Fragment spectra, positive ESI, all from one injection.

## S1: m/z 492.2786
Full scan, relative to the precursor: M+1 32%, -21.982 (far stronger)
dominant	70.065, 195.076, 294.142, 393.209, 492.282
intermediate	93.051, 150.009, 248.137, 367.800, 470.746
No confident match or formula. Eluted at 4.5 min. CE 50.

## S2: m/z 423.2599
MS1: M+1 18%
dominant	70.065 [C4H8N+], 213.123 [C10H17N2O3+]
intermediate	116.071 [C5H10NO2+], 183.149 [C10H19N2O+]
C21H35N4O5+; most likely C21H34N4O5 as [M+H]+. No structure assigned. Class: Polypeptides. Estimated probability 0.99. Eluted at 4.6 min. CE 50.
Structure candidates for C21H34N4O5 [M+H]+, most likely first: 0.07 CC(C)CC(NC(=O)C1CCCN1)C(=O)N1CCCC1C(=O)N1CCCC1C(=O)O (in silico) | 0.06 CCC(C)C(NC(=O)C1CCCN1)C(=O)N1CCCC1C(=O)N1CCCC1C(=O)O (in silico) | 0.87 something else

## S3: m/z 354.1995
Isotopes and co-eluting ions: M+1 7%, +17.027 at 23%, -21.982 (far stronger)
dominant	70.065 [C4H8N+], 84.044 [C4H6NO+], 86.097 [C5H12N+], 128.032 [C3H7NNaO3+], 211.105 [C8H16N2NaO3+], 241.116 [C9H18N2NaO4+], 255.131 [C10H20N2NaO4+ (C5H9NO lost)], 295.166, 310.174 [C13H25N3NaO4+ (C2H4O lost)], 354.201 [C15H29N3NaO5+ precursor]
C15H29N3NaO5+; most likely C15H29N3O5 as [M+Na]+. No structure assigned. Estimated probability 0.95. Eluted at 4.6 min. CE 50.
Structure candidates for C15H29N3O5 [M+Na]+, most likely first: 0.12 Ile-Ser-Ile, CCC(C)C(N)C(=O)NC(CO)C(=O)NC(C(=O)O)C(C)CC | 0.88 something else

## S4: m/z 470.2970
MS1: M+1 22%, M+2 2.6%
dominant	70.065 [C4H8N+], 72.081 [C4H10N+], 127.086 [C6H11N2O+], 155.081 [C7H11N2O2+]
intermediate	226.155 [C11H20N3O2+], 254.150 [C12H20N3O3+]
minor	169.133 [C9H17N2O+], 325.223
C22H40N5O6+; most likely C22H39N5O6 as [M+H]+. No structure assigned. Class: Polypeptides. Estimated probability 0.99. Eluted at 4.5 min. CE 50.
Structure candidates for C22H39N5O6 [M+H]+, most likely first: 0.21 CC(C)C(NC(=O)C(NC(=O)C(NC(=O)C1CCCN1C(=O)CN)C(C)C)C(C)C)C(=O)O (in silico) | 0.79 something else

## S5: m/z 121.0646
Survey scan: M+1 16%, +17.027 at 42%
dominant	77.038 [C6H5+ (C2H4O lost)], 91.054 [C7H7+ (CH2O lost)], 93.070 [C7H9+ (CO lost)], 103.054 [C8H7+ (H2O lost)], 121.065 [C8H9O+ precursor]
intermediate	74.078, 95.049 [C6H7O+ (C2H2 lost)], 104.058, 105.045
minor	57.087
The ion is C8H9O+. Estimated probability 1.00. Eluted at 3.6 min. CE 50.

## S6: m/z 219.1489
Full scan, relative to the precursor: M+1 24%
dominant	72.081 [C4H10N+], 120.081 [C8H10N+ (C5H9NO lost)]
intermediate	55.054 [C4H7+], 103.054 [C8H7+]
The ion is C13H19N2O+. Estimated probability 1.00. Eluted at 3.6 min. CE 50.

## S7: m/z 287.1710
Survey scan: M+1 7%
dominant	70.065 [C4H8N+], 86.060 [C4H8NO+], 86.096 [C5H12N+], 128.082 [C5H10N3O+], 153.138 [C9H17N2+], 174.087 [C6H12N3O3+], 181.134 [C10H17N2O+], 182.118 [C10H16NO2+], 227.139 [C11H19N2O3+ (CH4N2O lost)], 287.172 [C12H23N4O4+ precursor]
C12H23N4O4+; most likely C12H22N4O4 as [M+H]+. No structure assigned. Class: Carboxylic acids and derivatives. Estimated probability 0.99. Eluted at 4.6 min. CE 50.

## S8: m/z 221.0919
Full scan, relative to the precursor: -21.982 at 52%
dominant	130.065 [C9H8N+ (C2H5NO3 lost)], 132.044 [C8H6NO+ (C3H7NO2 lost)], 157.076 [C10H9N2+ (CH2O2 + H2O lost)], 158.060 [C10H8NO+ (CH5NO2 lost)], 175.087 [C10H11N2O+ (CH2O2 lost)]
intermediate	138.878, 186.056
C11H13N2O3+; most likely C11H12N2O3 as [M+H]+. No structure assigned. Estimated probability 0.95. Eluted at 4.6 min. CE 50.
Structure candidates for C11H12N2O3 [M+H]+, most likely first: 0.49 Oxindolylalanine, NC(CC1C(=O)Nc2ccccc21)C(=O)O | 0.04 O=C(O)C1CC2c3ccccc3NOC2N1 | 0.04 2-(3-amino-2-oxo-3,4-dihydro-1H-quinolin-4-yl)acetic acid, NC1C(=O)Nc2ccccc2C1CC(=O)O | 0.03 O=C(O)C1CC2(O)c3ccccc3NC2N1 | 0.40 something else

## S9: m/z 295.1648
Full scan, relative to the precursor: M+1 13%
dominant	91.054 [C7H7+], 136.076 [C8H10NO+]
intermediate	86.096 [C5H12N+], 119.049 [C8H7O+]
The ion is C15H23N2O4+. Class: Carboxylic acids and derivatives. Estimated probability 1.00. Eluted at 4.6 min. CE 50.

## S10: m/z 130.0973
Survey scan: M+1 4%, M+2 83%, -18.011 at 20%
dominant	70.065 [C4H8N+ (CH4N2O lost)]
intermediate	60.056, 71.049 [C4H7O+ (CH5N3 lost)], 84.044 [C4H6NO+ (CH6N2 lost)], 84.081, 112.087 [C5H10N3+ (H2O lost)], 130.097 [C5H12N3O+ precursor]
The ion is C5H12N3O+. Estimated probability 1.00. Eluted at 3.8 min. CE 50.

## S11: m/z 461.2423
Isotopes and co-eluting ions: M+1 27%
dominant	70.065 [C4H8N+], 229.155 [C11H21N2O3+]
intermediate	56.049 [C3H6N+], 74.060 [C3H8NO+], 157.097 [C7H13N2O2+]
minor	61.011, 101.071 [C4H9N2O+], 205.100
The ion is C20H37N4O6S+. Class: Carboxylic acids and derivatives. Estimated probability 1.00. Eluted at 3.8 min. CE 50.

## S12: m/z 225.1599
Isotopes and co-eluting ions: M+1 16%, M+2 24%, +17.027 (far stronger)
dominant	69.070 [C5H9+], 84.081 [C5H10N+], 85.040 [C3H5N2O+], 86.096 [C5H12N+], 112.076 [C6H10NO+], 113.107 [C6H13N2+], 141.102 [C7H13N2O+ (C5H8O lost)], 152.143 [C10H18N+ (C2H3NO2 lost)], 197.165 [C11H21N2O+ (CO lost)], 225.160 [C12H21N2O2+ precursor]
Ion formula probably C12H21N2O2+. Estimated probability 0.80. Eluted at 4.4 min. CE 50.

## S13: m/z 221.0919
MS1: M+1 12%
dominant	130.065 [C9H8N+ (C2H5NO3 lost)], 132.044 [C8H6NO+ (C3H7NO2 lost)], 157.076 [C10H9N2+ (CH2O2 + H2O lost)], 158.060 [C10H8NO+ (CH5NO2 lost)], 175.086 [C10H11N2O+ (CH2O2 lost)]
intermediate	82.052, 94.065 [C6H8N+], 110.071, 148.087, 193.109
C11H13N2O3+; most likely C11H12N2O3 as [M+H]+. No structure assigned. Estimated probability 0.93. Eluted at 3.9 min. CE 50.
Structure candidates for C11H12N2O3 [M+H]+, most likely first: 0.48 Oxindolylalanine, NC(CC1C(=O)Nc2ccccc21)C(=O)O | 0.04 O=C(O)C1CC2c3ccccc3NOC2N1 | 0.04 2-(3-amino-2-oxo-3,4-dihydro-1H-quinolin-4-yl)acetic acid, NC1C(=O)Nc2ccccc2C1CC(=O)O | 0.03 O=C(O)C1CC2(O)c3ccccc3NC2N1 | 0.41 something else

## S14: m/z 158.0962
dominant	143.073 [C10H9N+•], 158.096 [C11H12N+ precursor]
intermediate	56.049 [C3H6N+], 112.112, 117.057, 130.065 [C9H8N+ (C2H4 lost)]
minor	91.054, 115.054
The ion is C11H12N+. Estimated probability 1.00. Eluted at 4.5 min. CE 50.

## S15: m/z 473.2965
dominant	86.096 [C5H12N+]
intermediate	69.070 [C5H9+], 72.081 [C4H10N+], 101.048, 102.055 [C4H8NO2+], 215.140 [C10H19N2O3+], 243.134 [C11H19N2O4+]
minor	70.066 [C4H8N+], 122.956
The ion is C22H41N4O7+. Estimated probability 1.00. Eluted at 4.2 min. CE 50.

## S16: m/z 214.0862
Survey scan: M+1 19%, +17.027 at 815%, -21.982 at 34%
dominant	154.065 [C11H8N+ (C2H4O2 lost)], 168.081 [C12H10N+ (CH2O2 lost)]
intermediate	144.081 [C10H10N+ (C3H2O2 lost)], 167.073 [C12H9N+•], 169.089, 196.076 [C13H10NO+ (H2O lost)]
minor	70.065, 130.065 [C9H8N+ (C4H4O2 lost)], 172.076 [C11H10NO+ (C2H2O lost)], 214.086 [C13H12NO2+ precursor]
C13H12NO2+; most likely C13H11NO2 as [M+H]+. No structure assigned. Estimated probability 0.95. Eluted at 4.6 min. CE 50.
Structure candidates for C13H11NO2 [M+H]+, most likely first: 0.07 5-(1H-indol-3-yl)penta-2,4-dienoic acid, O=C(O)C=CC=Cc1c[nH]c2ccccc12 | 0.05 2-(3H-pyrrolo[1,2-a]indol-3-yl)acetic acid, O=C(O)CC1C=Cn2c1cc1ccccc12 | 0.88 something else

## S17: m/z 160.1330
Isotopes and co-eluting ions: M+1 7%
dominant	55.054 [C4H7+], 60.081 [C3H10N+], 83.049 [C5H7O+ (C3H11NO lost)], 101.060 [C5H9O2+ (C3H9N lost)], 160.133 [C8H18NO2+ precursor]
intermediate	43.018 [C2H3O+], 59.049 [C3H7O+]
The ion is C8H18NO2+. Estimated probability 1.00. Eluted at 3.9 min. CE 50.

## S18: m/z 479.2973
dominant	70.065 [C4H8N+], 110.071 [C5H8N3+], 178.134 [C10H16N3+], 223.156 [C11H19N4O+], 251.150 [C12H19N4O2+]
intermediate	86.096 [C5H12N+], 95.061 [C5H7N2+], 229.154 [C11H21N2O3+]
minor	83.060 [C4H7N2+], 206.130
C23H39N6O5+; most likely C23H38N6O5 as [M+H]+. No structure assigned. Class: Polypeptides. Estimated probability 1.00. Eluted at 4.6 min. CE 50.
Structure candidates for C23H38N6O5 [M+H]+, most likely first: 0.08 CC(C)CC(NC(=O)C1CCCN1C(=O)C(CC(C)C)NC(=O)C(N)Cc1cnc[nH]1)C(=O)O (in silico) | 0.03 CCC(C)C(NC(=O)C1CCCN1C(=O)C(NC(=O)C(N)Cc1cnc[nH]1)C(C)CC)C(=O)O (in silico) | 0.03 CCC(C)C(NC(=O)C1CCCN1C(=O)C(CC(C)C)NC(=O)C(N)Cc1cnc[nH]1)C(=O)O (in silico) | 0.03 CCC(C)C(NC(=O)C(N)Cc1cnc[nH]1)C(=O)N1CCCC1C(=O)NC(CC(C)C)C(=O)O (in silico) | 0.83 something else

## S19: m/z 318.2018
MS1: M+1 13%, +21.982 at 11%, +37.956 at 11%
dominant	60.044 [C2H6NO+], 72.081 [C4H10N+], 86.096 [C5H12N+], 159.113 [C7H15N2O2+], 173.129 [C8H17N2O2+]
intermediate	74.060 [C3H8NO+], 87.055 [C3H7N2O+], 120.081 [C8H10N+], 128.106 [C7H14NO+], 188.070
C14H28N3O5+; most likely C14H27N3O5 as [M+H]+. No structure assigned. Class: Carboxylic acids and derivatives. Estimated probability 0.99. Eluted at 3.8 min. CE 50.
Structure candidates for C14H27N3O5 [M+H]+, most likely first: 0.12 Ser-Val-Leu, CC(C)CC(NC(=O)C(NC(=O)C(N)CO)C(C)C)C(=O)O | 0.06 Ser-Leu-Val, CC(C)CC(NC(=O)C(N)CO)C(=O)NC(C(=O)O)C(C)C | 0.04 Ser-Val-Ile, CCC(C)C(NC(=O)C(NC(=O)C(N)CO)C(C)C)C(=O)O | 0.78 something else

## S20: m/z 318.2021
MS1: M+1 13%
dominant	60.044 [C2H6NO+], 72.081 [C4H10N+], 86.097 [C5H12N+], 159.113 [C7H15N2O2+], 173.128 [C8H17N2O2+]
intermediate	55.054 [C4H7+], 74.060 [C3H8NO+], 87.055 [C3H7N2O+], 114.091 [C6H12NO+], 128.107 [C7H14NO+]
C14H28N3O5+; most likely C14H27N3O5 as [M+H]+. No structure assigned. Class: Carboxylic acids and derivatives. Estimated probability 1.00. Eluted at 4.6 min. CE 50.
Structure candidates for C14H27N3O5 [M+H]+, most likely first: 0.12 Ser-Val-Leu, CC(C)CC(NC(=O)C(NC(=O)C(N)CO)C(C)C)C(=O)O | 0.06 Ser-Leu-Val, CC(C)CC(NC(=O)C(N)CO)C(=O)NC(C(=O)O)C(C)C | 0.04 Ser-Val-Ile, CCC(C)C(NC(=O)C(NC(=O)C(N)CO)C(C)C)C(=O)O | 0.78 something else

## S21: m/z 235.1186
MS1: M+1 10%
dominant	70.065 [C4H8N+], 110.071 [C5H8N3+], 235.119 [C11H15N4O2+ precursor]
intermediate	82.052, 83.060 [C4H7N2+], 162.102 [C9H12N3+ (C2H3NO2 lost)], 166.061 [C7H8N3O2+ (C4H7N lost)], 207.124 [C10H15N4O+ (CO lost)]
minor	93.045 [C5H5N2+], 217.109 [C11H13N4O+ (H2O lost)]
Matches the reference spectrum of Cyclo(his-pro). Formula C11H14N4O2, ion [M+H]+, structure O=C1NC(Cc2cnc[nH]2)C(=O)N2CCCC12. Compound class: Organic acids and derivatives / Carboxylic acids and derivatives. Eluted at 3.7 min. CE 50.

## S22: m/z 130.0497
dominant	70.065
intermediate	60.056, 71.049 [C4H7O+ (CHNO2 lost)], 84.044 [C4H6NO+ (CH2O2 lost)], 84.081, 112.087
The ion is C5H8NO3+. Class: Carboxylic acids and derivatives. Estimated probability 1.00. Eluted at 3.8 min. CE 50.
Structure candidates, most likely first: 0.37 Pyroglutamic acid, O=C1CCC(C(=O)O)N1 as [M+H]+ | 0.09 glutamic acid, NC(CCC(=O)O)C(=O)O as [M+H-H2O]+ | 0.04 4-Oxoproline, O=C1CNC(C(=O)O)C1 as [M+H]+ | 0.50 something else

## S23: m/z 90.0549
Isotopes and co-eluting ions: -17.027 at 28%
dominant	44.049 [C2H6N+ (CH2O2 lost)], 72.081
minor	90.055 [C3H8NO2+ precursor]
The ion is C3H8NO2+. Class: Carboxylic acids and derivatives. May be an in-source fragment. Estimated probability 1.00. Eluted at 4.4 min. CE 50.

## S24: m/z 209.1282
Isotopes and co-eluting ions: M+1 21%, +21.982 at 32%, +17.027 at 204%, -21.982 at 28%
dominant	70.065 [C4H8N+], 209.128 [C11H17N2O2+ precursor]
intermediate	84.044 [C4H6NO+], 84.080 [C5H10N+], 125.071 [C6H9N2O+ (C5H8O lost)], 150.115 [C9H14N2+•]
minor	102.014, 110.071, 163.124 [C10H15N2+ (CH2O2 lost)], 181.096 [C9H13N2O2+ (C2H4 lost)]
The ion is C11H17N2O2+. Estimated probability 0.96. Eluted at 3.9 min. CE 50.

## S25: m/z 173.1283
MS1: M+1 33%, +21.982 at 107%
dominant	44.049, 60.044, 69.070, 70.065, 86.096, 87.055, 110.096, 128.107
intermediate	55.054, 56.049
No confident match or formula. Eluted at 4.3 min. CE 50.

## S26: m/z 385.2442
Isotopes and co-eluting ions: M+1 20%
dominant	70.065 [C4H8N+], 127.087 [C6H11N2O+]
intermediate	86.096 [C5H12N+], 155.081 [C7H11N2O2+], 215.139 [C10H19N2O3+]
C18H33N4O5+; most likely C18H32N4O5 as [M+H]+. No structure assigned. Class: Polypeptides. Estimated probability 0.96. Eluted at 3.9 min. CE 50.
Structure candidates for C18H32N4O5 [M+H]+, most likely first: 0.11 CC(C)CC(N)C(=O)NCC(=O)N1CCCC1C(=O)NC(C(=O)O)C(C)C (in silico) | 0.09 CCC(C)C(N)C(=O)NCC(=O)N1CCCC1C(=O)NC(C(=O)O)C(C)C (in silico) | 0.80 something else

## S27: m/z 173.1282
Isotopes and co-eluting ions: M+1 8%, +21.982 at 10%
dominant	44.049 [C2H6N+], 60.044 [C2H6NO+], 69.070 [C5H9+], 86.096 [C5H12N+ (C3H5NO2 lost)], 87.055 [C3H7N2O+ (C5H10O lost)], 110.096 [C7H12N+ (CH5NO2 lost)], 128.107 [C7H14NO+ (CH3NO lost)]
intermediate	56.049 [C3H6N+], 100.112 [C6H14N+ (C2H3NO2 lost)], 114.091 [C6H12NO+ (C2H5NO lost)]
The ion is C8H17N2O2+. Estimated probability 0.95. Eluted at 4.5 min. CE 50.

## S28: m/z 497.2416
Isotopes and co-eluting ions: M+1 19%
dominant	56.049 [C3H6N+], 61.011 [C2H5S+], 70.065 [C4H8N+], 72.081 [C4H10N+], 74.060 [C3H8NO+], 104.053 [C4H10NS+], 120.081 [C8H10N+], 173.128 [C8H17N2O2+]
intermediate	101.071 [C4H9N2O+], 201.124 [C9H17N2O3+]
C23H37N4O6S+; most likely C23H36N4O6S as [M+H]+. No structure assigned. Estimated probability 1.00. Eluted at 3.7 min. CE 50.
Structure candidates for C23H36N4O6S [M+H]+, most likely first: 0.16 CSCCC(NC(=O)C(NC(=O)C(N)C(C)O)C(C)C)C(=O)NC(Cc1ccccc1)C(=O)O (in silico) | 0.84 something else

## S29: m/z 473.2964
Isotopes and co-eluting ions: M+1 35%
dominant	86.096 [C5H12N+]
intermediate	69.070 [C5H9+], 72.081 [C4H10N+], 84.044 [C4H6NO+], 102.055 [C4H8NO2+], 215.139 [C10H19N2O3+], 243.134 [C11H19N2O4+]
minor	231.171
The ion is C22H41N4O7+. Estimated probability 1.00. Eluted at 4.6 min. CE 50.

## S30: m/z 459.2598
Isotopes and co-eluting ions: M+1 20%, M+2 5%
dominant	70.065 [C4H8N+]
intermediate	72.081 [C4H10N+], 98.060 [C5H8NO+], 169.134 [C9H17N2O+], 263.139 [C14H19N2O3+], 360.192 [C19H26N3O4+ (C5H9NO lost)]
minor	197.130
Level 3: related to the [M+H]+ ion of Val-pro-pro, CC(C)C(N)C(=O)N1CCCC1C(=O)N1CCCC1C(=O)O, with +C9H9NO (+147.0684 Da). 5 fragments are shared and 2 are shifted. Formula C24H34N4O5, [M+H]+. Eluted at 3.6 min. CE 50.

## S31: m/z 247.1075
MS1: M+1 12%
dominant	120.081 [C8H10N+], 130.065 [C9H8N+], 158.060 [C10H8NO+ (C3H7NO2 lost)], 201.102 [C12H13N2O+ (CH2O2 lost)]
intermediate	70.065 [C4H8N+], 72.081 [C4H10N+], 102.055 [C4H8NO2+], 132.044 [C8H6NO+], 160.075 [C10H10NO+ (C3H5NO2 lost)], 247.107 [C13H15N2O3+ precursor]
C13H15N2O3+; most likely C13H14N2O3 as [M+H]+. No structure assigned. Estimated probability 0.73. Eluted at 3.7 min. CE 50.
Structure candidates for C13H14N2O3 [M+H]+, most likely first: 0.15 CC1NC(C(=O)O)CC12C(=O)Nc1ccccc12 (in silico) | 0.85 something else

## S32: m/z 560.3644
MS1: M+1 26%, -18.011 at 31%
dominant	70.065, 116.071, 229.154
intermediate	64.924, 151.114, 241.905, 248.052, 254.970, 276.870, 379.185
No annotation. Eluted at 4.1 min. CE 50.

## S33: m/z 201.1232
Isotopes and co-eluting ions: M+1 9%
dominant	60.044 [C2H6NO+], 86.096 [C5H12N+]
intermediate	56.049 [C3H6N+], 69.070 [C5H9+], 72.081 [C4H10N+], 74.060 [C3H8NO+], 87.055 [C3H7N2O+], 128.107 [C7H14NO+ (C2H3NO2 lost)], 173.128 [C8H17N2O2+ (CO lost)]
minor	110.096
The ion is C9H17N2O3+. Estimated probability 1.00. Eluted at 4.6 min. CE 50.
Structure candidates for C9H16N2O3 [M+H]+, most likely first: 0.06 Cyclo-(Ile-Ser), CCC(C)C1NC(=O)C(CO)NC1=O | 0.04 CC(C)CC1N=C(O)C(CO)N=C1O | 0.90 something else

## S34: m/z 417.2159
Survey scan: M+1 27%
dominant	70.065 [C4H8N+], 153.102 [C8H13N2O+], 201.106 [C9H17N2OS+]
intermediate	86.096 [C5H12N+], 217.137 [C10H21N2OS+], 229.100 [C10H17N2O2S+]
minor	56.050, 104.053 [C4H10NS+], 108.081, 172.116 [C9H18NS+]
C18H33N4O5S+; most likely C18H32N4O5S as [M+H]+. No structure assigned. Class: Polypeptides. Estimated probability 0.99. Eluted at 4.5 min. CE 50.

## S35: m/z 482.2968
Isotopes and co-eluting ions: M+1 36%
dominant	70.065 [C4H8N+]
intermediate	86.097 [C5H12N+], 127.087 [C6H11N2O+], 155.082 [C7H11N2O2+], 183.149 [C10H19N2O+], 215.139 [C10H19N2O3+], 272.161 [C12H22N3O4+]
C23H40N5O6+; most likely C23H39N5O6 as [M+H]+. No structure assigned. Class: Polypeptides. Estimated probability 0.99. Eluted at 3.6 min. CE 50.
Structure candidates for C23H39N5O6 [M+H]+, most likely first: 0.10 CC(C)CC(NC(=O)C1CCCN1)C(=O)NCC(=O)N1CCCC1C(=O)NC(C(=O)O)C(C)C (in silico) | 0.06 CCC(C)C(NC(=O)C1CCCN1)C(=O)NCC(=O)N1CCCC1C(=O)NC(C(=O)O)C(C)C (in silico) | 0.84 something else

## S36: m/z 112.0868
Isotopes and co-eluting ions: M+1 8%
dominant	70.065 [C4H8N+ (CH2N2 lost)]
The ion is C5H10N3+. Estimated probability 1.00. Eluted at 3.8 min. CE 50.

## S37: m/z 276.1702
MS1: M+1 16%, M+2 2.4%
dominant	84.081 [C5H10N+], 91.054 [C7H7+], 120.081 [C8H10N+], 175.087 [C10H11N2O+], 231.149 [C14H19N2O+ (CH3NO lost)], 259.144 [C15H19N2O2+ (NH3 lost)]
intermediate	112.076 [C6H10NO+], 130.065 [C9H8N+], 186.128 [C13H16N+ (C2H6N2O2 lost)], 276.171 [C15H22N3O2+ precursor]
The ion is C15H22N3O2+. Class: Carboxylic acids and derivatives. Estimated probability 1.00. Eluted at 4.3 min. CE 50.

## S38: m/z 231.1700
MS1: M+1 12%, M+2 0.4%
dominant	72.081 [C4H10N+], 86.096 [C5H12N+]
intermediate	55.054 [C4H7+], 69.070 [C5H9+]
The ion is C11H23N2O3+. Class: Carboxylic acids and derivatives. Estimated probability 1.00. Eluted at 3.7 min. CE 50.

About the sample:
Organism or sample type: Escherichia coli
MS platform: Thermo Orbitrap Exploris 240
Strain: clinical isolate
Material: culture supernatant
Dose: 4x MIC
Time: 4 h
Data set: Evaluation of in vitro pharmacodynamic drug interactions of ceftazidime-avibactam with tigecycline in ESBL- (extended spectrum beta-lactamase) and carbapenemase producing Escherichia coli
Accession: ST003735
